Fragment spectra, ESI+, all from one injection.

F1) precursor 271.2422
271.242 <100> C20H31+ precursor, 175.148 <17> C13H19+ loss of C7H12, 95.086 <17> C7H11+, 161.133 <17> C12H17+, 109.101 <16> C8H13+, 177.164 <15> C13H21+ loss of C7H10, 147.117 <12> C11H15+, 121.101 <12> C9H13+, 81.070 <11> C6H9+, 149.133 <10> C11H17+, 163.148 <9> C12H19+, 107.086 <9> C8H11+, 123.117 <8> C9H15+, 201.164 <8> C15H21+ loss of C5H10, 215.180 <8> C16H23+ loss of C4H8, 119.086 <8> C9H11+, 135.117 <7> C10H15+, 105.070 <6> C8H9+, 189.164 <5> C14H21+ loss of C6H10, 133.101 <5> C10H13+, 187.148 <4> C14H19+ loss of C6H12, 173.133 <4> C13H17+ loss of C7H14, 93.070 <4> C7H9+, 159.117 <4> C12H15+, 69.070 <3> C5H9+, 145.101 <3> C11H13+, 83.086 <3> C6H11+, 97.101 <2> C7H13+, 229.196 <2> C17H25+ loss of C3H6, 67.054 <2> C5H7+, 137.133 <2> C10H17+, 253.195 <2>, 165.088 <2>, 111.117 <2> C8H15+, 176.151 <1>, 57.070 <1> C4H9+
The ion is C20H31+. (p = 1.00). Observed at 379 s.

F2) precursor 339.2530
303.232 <100> C20H31O2+ loss of 2 H2O, 135.117 <39> C10H15+, 109.101 <34> C8H13+, 107.086 <32> C8H11+, 95.049 <27> C6H7O+, 193.159 <26> C13H21O+, 175.148 <26> C13H19+, 153.128 <22> C10H17O+, 71.049 <18> C4H7O+, 285.221 <17> C20H29O+ loss of 3 H2O, 95.086 <16> C7H11+, 119.086 <16> C9H11+, 81.070 <16> C6H9+, 199.148 <15>, 127.112 <14> C8H15O+, 93.070 <13> C7H9+, 121.101 <13> C9H13+, 304.235 <13>, 133.101 <12> C10H13+, 189.164 <12> C14H21+, 161.133 <10> C12H17+, 147.117 <10> C11H15+, 145.101 <10> C11H13+, 159.117 <9> C12H15+, 105.070 <9> C8H9+, 143.107 <9> C8H15O2+, 203.180 <8> C15H23+, 123.117 <8> C9H15+, 215.180 <8>, 163.112 <7> C11H15O+, 321.243 <7> C20H33O3+ loss of H2O, 217.159 <7>, 125.096 <6> C8H13O+, 299.162 <6>, 67.054 <6> C5H7+, 187.148 <5>
Likely formula C20H34O4 ([M+H]+, ion C20H35O4+). (p = 0.79). Observed at 336 s.

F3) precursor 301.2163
135.117 <100> C10H15+, 301.217 <85> C20H29O2+ precursor, 261.076 <63>, 109.101 <49> C8H13+, 107.086 <46> C8H11+, 95.086 <43> C7H11+, 136.112 <37>, 133.101 <37> C10H13+, 121.101 <35> C9H13+, 105.070 <32> C8H9+, 93.070 <31> C7H9+, 81.070 <28> C6H9+, 163.073 <27>, 123.117 <27> C9H15+, 119.086 <23> C9H11+, 163.112 <18> C11H15O+, 159.117 <18> C12H15+, 213.147 <17>, 145.101 <16> C11H13+, 147.117 <16> C11H15+, 279.120 <15>, 255.157 <15>, 212.143 <14>, 69.070 <14> C5H9+, 177.090 <14>, 240.232 <14>, 283.207 <14> C20H27O+ loss of H2O, 173.132 <13> C13H17+, 161.133 <12> C12H17+, 71.049 <12> C4H7O+, 163.148 <12> C12H19+, 149.133 <12> C11H17+, 187.149 <11> C14H19+, 283.173 <11>, 256.104 <10>, 199.148 <10> C15H19+
The ion is C20H29O2+. (p = 1.00). Observed at 321 s.

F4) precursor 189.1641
189.164 <100> C14H21+ precursor, 133.101 <35> C10H13+ loss of C4H8, 147.117 <24> C11H15+ loss of C3H6, 119.086 <21> C9H11+ loss of C5H10, 107.086 <14> C8H11+ loss of C6H10, 95.086 <13> C7H11+ loss of C7H10, 105.070 <12> C8H9+ loss of C6H12, 148.112 <11>, 161.133 <10> C12H17+ loss of C2H4, 81.070 <9> C6H9+, 91.054 <9> C7H7+ loss of C7H14, 121.101 <6> C9H13+ loss of C5H8, 93.070 <6> C7H9+ loss of C7H12, 109.101 <5> C8H13+ loss of C6H8, 149.023 <5>, 67.054 <3> C5H7+, 79.054 <3> C6H7+, 134.105 <2>, 69.070 <2> C5H9+, 57.070 <2> C4H9+, 131.086 <2> C10H11+ loss of C4H10, 146.097 <1>, 55.055 <1>, 120.089 <1>, 106.073 <1>, 71.086 <1>, 83.086 <1>, 97.101 <1>, 145.101 <1>, 123.117 <1>, 108.089 <1>, 96.089 <1>, 162.137 <1>, 148.076 <1>, 135.117 <1>, 117.070 <1>
The ion is C14H21+. (p = 1.00). Observed at 317 s.

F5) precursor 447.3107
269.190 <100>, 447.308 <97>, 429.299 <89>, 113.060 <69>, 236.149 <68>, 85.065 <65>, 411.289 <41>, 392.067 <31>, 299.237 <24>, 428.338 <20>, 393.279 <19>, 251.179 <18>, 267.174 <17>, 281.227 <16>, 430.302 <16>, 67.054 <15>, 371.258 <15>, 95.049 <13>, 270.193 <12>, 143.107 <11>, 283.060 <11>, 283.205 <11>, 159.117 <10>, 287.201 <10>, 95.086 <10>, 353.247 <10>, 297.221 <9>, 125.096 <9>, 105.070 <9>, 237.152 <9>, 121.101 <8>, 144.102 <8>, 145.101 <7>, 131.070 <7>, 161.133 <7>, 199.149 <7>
Unknown. Observed at 371 s.

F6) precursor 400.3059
201.164 <100> C15H21+, 107.086 <40> C8H11+, 143.107 <37> C8H15O2+, 145.101 <36> C11H13+, 147.117 <33> C11H15+, 105.070 <32> C8H9+, 81.070 <30> C6H9+, 149.133 <29> C11H17+, 121.101 <29> C9H13+, 159.117 <27> C12H15+, 109.101 <24> C8H13+, 196.097 <23> C10H14NO3+, 119.086 <23> C9H11+, 95.086 <19> C7H11+, 93.070 <19> C7H9+, 125.096 <19> C8H13O+, 127.112 <18> C8H15O+, 133.101 <17> C10H13+, 287.237 <16> C20H31O+, 71.049 <13> C4H7O+, 382.238 <12>, 305.248 <12> C20H33O2+ loss of C2H9NO3, 173.133 <12> C13H17+, 161.133 <12> C12H17+, 325.155 <10>, 178.086 <10> C10H12NO2+, 131.086 <10> C10H11+, 123.117 <9> C9H15+, 297.160 <9>, 202.168 <9>, 79.054 <8> C6H7+, 135.117 <8> C10H15+, 157.101 <8> C12H13+, 69.070 <8> C5H9+, 216.102 <7>, 84.045 <7>
The ion is C22H42NO5+. (p = 0.99). Observed at 310 s.

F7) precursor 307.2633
109.101 <100> C8H13+, 95.086 <96> C7H11+, 149.133 <94> C11H17+, 81.070 <65> C6H9+, 107.086 <59> C8H11+, 123.117 <56> C9H15+, 203.180 <54> C15H23+, 93.070 <52> C7H9+, 121.101 <48> C9H13+, 289.253 <45> C20H33O+ loss of H2O, 135.117 <44> C10H15+, 127.112 <39> C8H15O+, 307.260 <36> C20H35O2+ precursor, 271.242 <36> C20H31+ loss of 2 H2O, 69.070 <30> C5H9+, 147.117 <28> C11H15+, 119.086 <27> C9H11+, 151.148 <27> C11H19+, 143.107 <26> C8H15O2+, 161.133 <26> C12H17+, 83.086 <23> C6H11+, 133.101 <22> C10H13+, 205.195 <22> C15H25+, 163.148 <21> C12H19+, 57.070 <21> C4H9+, 97.101 <19> C7H13+, 105.070 <19> C8H9+, 137.133 <18> C10H17+, 125.096 <17> C8H13O+, 189.164 <16> C14H21+, 217.195 <16> C16H25+ loss of C4H10O2, 71.049 <16> C4H7O+, 175.148 <16> C13H19+, 201.164 <15>, 89.060 <15>, 165.128 <14> C11H17O+
The ion is C20H35O2+. (p = 1.00). Observed at 338 s.

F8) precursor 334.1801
316.169 <100> C22H22NO+ loss of H2O, 334.180 <28> C22H24NO2+ precursor, 301.146 <28> C21H19NO+•, 105.070 <27> C8H9+, 317.173 <13>, 215.118 <10>, 293.058 <8>, 212.107 <7> C14H14NO+, 270.042 <5>, 288.175 <5> C21H22N+ loss of CH2O2, 288.053 <5>, 173.107 <5>, 121.065 <3>, 91.054 <3>, 302.149 <3>, 174.128 <2>, 210.092 <2>, 182.154 <2>, 123.117 <2>, 172.112 <2>, 81.070 <2>, 311.070 <2>, 188.107 <2>, 225.114 <2>, 298.159 <2>, 224.107 <2>, 263.167 <2>, 197.096 <2>, 197.120 <1>, 106.073 <1>, 130.065 <1>, 187.087 <1>, 83.085 <1>
Likely formula C22H23NO2 ([M+H]+, ion C22H24NO2+). (p = 0.89). Observed at 330 s.

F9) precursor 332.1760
130.065 <100> C9H8N+, 215.118 <25> C13H15N2O+, 173.108 <18> C11H13N2+, 156.081 <16> C11H10N+, 149.060 <7>, 105.070 <7> C8H9+, 131.069 <5>, 163.148 <5>, 214.122 <5> C14H16NO+, 291.065 <4>, 81.070 <4>, 95.086 <3>, 144.081 <3>, 188.056 <3>, 109.101 <3>, 163.073 <3>, 135.117 <3>, 107.086 <3>, 286.059 <3>, 133.101 <3>, 147.117 <2>, 121.101 <2>, 289.050 <2>, 304.193 <2>, 216.122 <2>, 93.070 <2>, 69.070 <2>, 152.034 <2>, 203.118 <2>, 268.048 <2>, 313.218 <2>, 159.117 <2>, 121.065 <2>, 295.204 <2>, 119.086 <2>, 200.094 <2>
Likely formula C21H21N3O ([M+H]+, ion C21H22N3O+). Class: Indoles and derivatives. (p = 0.94). Observed at 314 s.
Ranked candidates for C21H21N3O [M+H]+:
- CC(=O)NCCc1c(Cc2c[nH]c3ccccc23)[nH]c2ccccc12 (in silico), p=17%
- something else, p=83%

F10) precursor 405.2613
345.240 <100> C20H34NaO3+ loss of C2H4O2, 405.262 <96> C22H38NaO5+ precursor, 346.243 <14>, 209.115 <5> C10H18NaO3+, 222.149 <5>, 277.177 <3>, 105.070 <3>, 192.102 <2>, 112.076 <2>, 327.230 <2>, 190.086 <1>, 81.070 <1>, 177.088 <1>, 123.117 <1>, 210.149 <1>, 109.101 <1>, 163.073 <1>, 144.081 <1>, 95.086 <1>, 121.101 <1>
Likely formula C22H38O5 ([M+Na]+, ion C22H38NaO5+). Class: Prenol lipids. (p = 0.98). Observed at 322 s.

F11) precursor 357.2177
298.180 <100> C19H24NO2+ loss of C2H5NO, 280.170 <28> C19H22NO+ loss of C2H7NO2, 262.159 <24> C19H20N+ loss of C2H9NO3, 339.207 <20> C21H27N2O2+ loss of H2O, 299.184 <13>, 357.217 <11> C21H29N2O3+ precursor, 321.196 <8> C21H25N2O+ loss of 2 H2O, 297.196 <6> C19H25N2O+ loss of C2H4O2, 342.074 <4>, 329.102 <4>, 316.161 <4>, 281.173 <3>, 168.081 <3>, 263.163 <3>, 336.675 <3>, 299.055 <2>, 105.070 <2>, 340.209 <2>, 182.096 <2>, 144.081 <2>, 170.096 <2>, 184.112 <2>, 95.086 <2>, 156.081 <2>, 252.175 <2>, 86.060 <2>, 316.663 <2>, 165.089 <2>, 301.071 <2>, 279.186 <1>, 81.070 <1>, 137.096 <1>, 177.088 <1>, 327.050 <1>, 121.101 <1>, 169.088 <1>
Likely formula C21H28N2O3 ([M+H]+, ion C21H29N2O3+). (p = 0.94). Observed at 312 s.

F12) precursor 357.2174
298.180 <100> C19H24NO2+ loss of C2H5NO, 280.170 <29> C19H22NO+ loss of C2H7NO2, 262.159 <26> C19H20N+ loss of C2H9NO3, 339.207 <22> C21H27N2O2+ loss of H2O, 299.183 <14>, 357.213 <14> C21H29N2O3+ precursor, 316.670 <11>, 321.196 <8> C21H25N2O+ loss of 2 H2O, 297.196 <6> C19H25N2O+ loss of C2H4O2, 159.080 <5> C11H11O+, 95.086 <4> C7H11+, 81.070 <4>, 281.173 <4>, 168.081 <3>, 263.162 <3>, 105.070 <3>, 109.101 <3>, 340.215 <3>, 341.988 <3>, 317.171 <3>, 93.070 <2>, 144.081 <2>, 121.101 <2>, 163.073 <2>, 182.096 <2>, 86.096 <2>, 342.195 <2>, 107.086 <2>, 86.060 <2>, 165.088 <2>, 205.134 <2>, 177.164 <2>, 177.089 <2>, 156.081 <2>, 252.176 <2>, 169.088 <2>
Likely formula C21H28N2O3 ([M+H]+, ion C21H29N2O3+). (p = 0.94). Observed at 333 s.

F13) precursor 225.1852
189.164 <100> C14H21+ loss of 2 H2O, 207.174 <68> C14H23O+ loss of H2O, 97.101 <45> C7H13+, 69.070 <39> C5H9+, 109.101 <37> C8H13+, 95.086 <35> C7H11+, 83.086 <35> C6H11+, 133.101 <35>, 184.097 <33>, 165.164 <25> C12H21+ loss of C2H4O2, 81.070 <24> C6H9+, 123.117 <24> C9H15+, 147.117 <20> C11H15+ loss of C3H10O2, 55.055 <19> C4H7+, 119.086 <19> C9H11+, 111.117 <17> C8H15+, 107.086 <16> C8H11+, 151.112 <14> C10H15O+ loss of C4H10O, 163.148 <13> C12H19+ loss of C2H6O2, 137.096 <12> C9H13O+ loss of C5H12O, 67.054 <12> C5H7+, 93.070 <11> C7H9+, 105.070 <10> C8H9+, 121.101 <10> C9H13+, 149.133 <10> C11H17+ loss of C3H8O2, 161.132 <9> C12H17+ loss of C2H8O2, 225.185 <8> C14H25O2+ precursor, 190.167 <8>, 125.096 <8> C8H13O+, 135.117 <8> C10H15+ loss of C4H10O2, 97.065 <7> C6H9O+, 57.070 <7> C4H9+, 123.081 <7> C8H11O+, 91.054 <7>, 85.065 <6> C5H9O+, 111.081 <6> C7H11O+
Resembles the [M+H-H2O]+ spectrum of 12-Hydroxy lauric acid (O=C(O)CCCCCCCCCCCO, m/z 199.1693); the precursor differs by +C2H2. (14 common, 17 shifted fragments) Ion formula C14H25O2+. Likely change: C2H2 more (two carbons and a double bond). The formula is firmer than the structure. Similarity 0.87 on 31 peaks. Observed at 318 s.

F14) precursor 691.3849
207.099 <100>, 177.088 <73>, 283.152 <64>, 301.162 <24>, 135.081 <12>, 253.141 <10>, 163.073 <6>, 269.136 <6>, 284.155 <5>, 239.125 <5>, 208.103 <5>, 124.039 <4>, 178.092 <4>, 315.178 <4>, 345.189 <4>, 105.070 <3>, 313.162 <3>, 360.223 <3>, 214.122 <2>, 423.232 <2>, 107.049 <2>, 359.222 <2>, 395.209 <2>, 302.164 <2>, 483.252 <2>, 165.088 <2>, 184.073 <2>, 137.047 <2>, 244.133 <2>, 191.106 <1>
No confident match or formula. Observed at 341 s.

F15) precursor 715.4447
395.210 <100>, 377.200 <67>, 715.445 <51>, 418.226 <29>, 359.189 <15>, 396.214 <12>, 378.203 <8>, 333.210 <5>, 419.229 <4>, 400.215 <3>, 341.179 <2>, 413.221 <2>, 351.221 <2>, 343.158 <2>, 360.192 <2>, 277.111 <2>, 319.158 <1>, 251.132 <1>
No confident match or formula. Observed at 337 s.

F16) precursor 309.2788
95.086 <100> C7H11+, 81.070 <81> C6H9+, 109.101 <80> C8H13+, 99.081 <48> C6H11O+, 123.117 <44> C9H15+, 135.117 <40> C10H15+, 291.268 <36> C20H35O+ loss of H2O, 69.070 <31> C5H9+, 223.206 <30> C15H27O+ loss of C5H10O, 149.133 <29> C11H17+, 309.278 <22> C20H37O2+ precursor, 121.101 <20> C9H13+, 83.086 <20> C6H11+, 85.065 <20> C5H9O+, 107.086 <19> C8H11+, 153.127 <19> C10H17O+, 71.049 <18> C4H7O+, 137.133 <18> C10H17+, 127.112 <18> C8H15O+, 93.070 <16> C7H9+, 163.148 <15> C12H19+, 113.096 <14> C7H13O+, 177.164 <13> C13H21+, 85.028 <13> C4H5O2+, 97.101 <12> C7H13+, 67.054 <12> C5H7+, 205.195 <12> C15H25+, 141.127 <11> C9H17O+, 191.180 <10> C14H23+, 291.197 <9>, 151.148 <9> C11H19+, 111.117 <8> C8H15+, 57.070 <8> C4H9+, 55.055 <8> C4H7+, 212.972 <8>, 230.982 <7>
The ion is C20H37O2+. (p = 1.00). Observed at 352 s.

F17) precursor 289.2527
203.180 <100> C15H23+ loss of C5H10O, 289.253 <93> C20H33O+ precursor, 109.101 <58> C8H13+, 127.112 <57> C8H15O+, 271.242 <57> C20H31+ loss of H2O, 149.133 <57> C11H17+, 107.086 <50> C8H11+, 121.101 <49> C9H13+, 95.086 <48> C7H11+, 135.080 <39> C9H11O+, 133.101 <35> C10H13+, 147.117 <34> C11H15+, 119.086 <33> C9H11+, 169.052 <30>, 81.070 <28> C6H9+, 135.117 <27> C10H15+, 201.164 <26> C15H21+ loss of C5H12O, 123.117 <25> C9H15+, 187.148 <25> C14H19+, 71.049 <24> C4H7O+, 93.070 <23> C7H9+, 161.133 <21> C12H17+, 159.117 <20> C12H15+, 69.070 <19> C5H9+, 163.148 <19> C12H19+, 145.101 <18> C11H13+, 105.070 <18> C8H9+, 236.088 <18>, 227.083 <17>, 191.180 <16> C14H23+ loss of C6H10O, 83.085 <16> C6H11+, 173.132 <15> C13H17+, 215.179 <13> C16H23+ loss of C4H10O, 175.148 <13> C13H19+, 189.164 <12> C14H21+, 106.086 <12>
The ion is C20H33O+. (p = 1.00). Observed at 352 s.

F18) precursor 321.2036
321.204 <100> C17H30NaO4+ precursor, 261.183 <82> C15H26NaO2+ loss of C2H4O2, 262.186 <7>, 83.010 <3>, 135.117 <2>, 281.143 <2>, 153.128 <2>, 81.070 <1>, 299.153 <1>
Likely formula C17H30O4 ([M+Na]+, ion C17H30NaO4+). (p = 0.94). Observed at 316 s.

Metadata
Organism or sample type: Alternaria
Mass spectrometer: Q Exactive
Sample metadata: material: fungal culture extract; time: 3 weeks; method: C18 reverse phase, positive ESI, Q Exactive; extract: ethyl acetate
Dataset: Chemical and Genetic Fungal Diversity
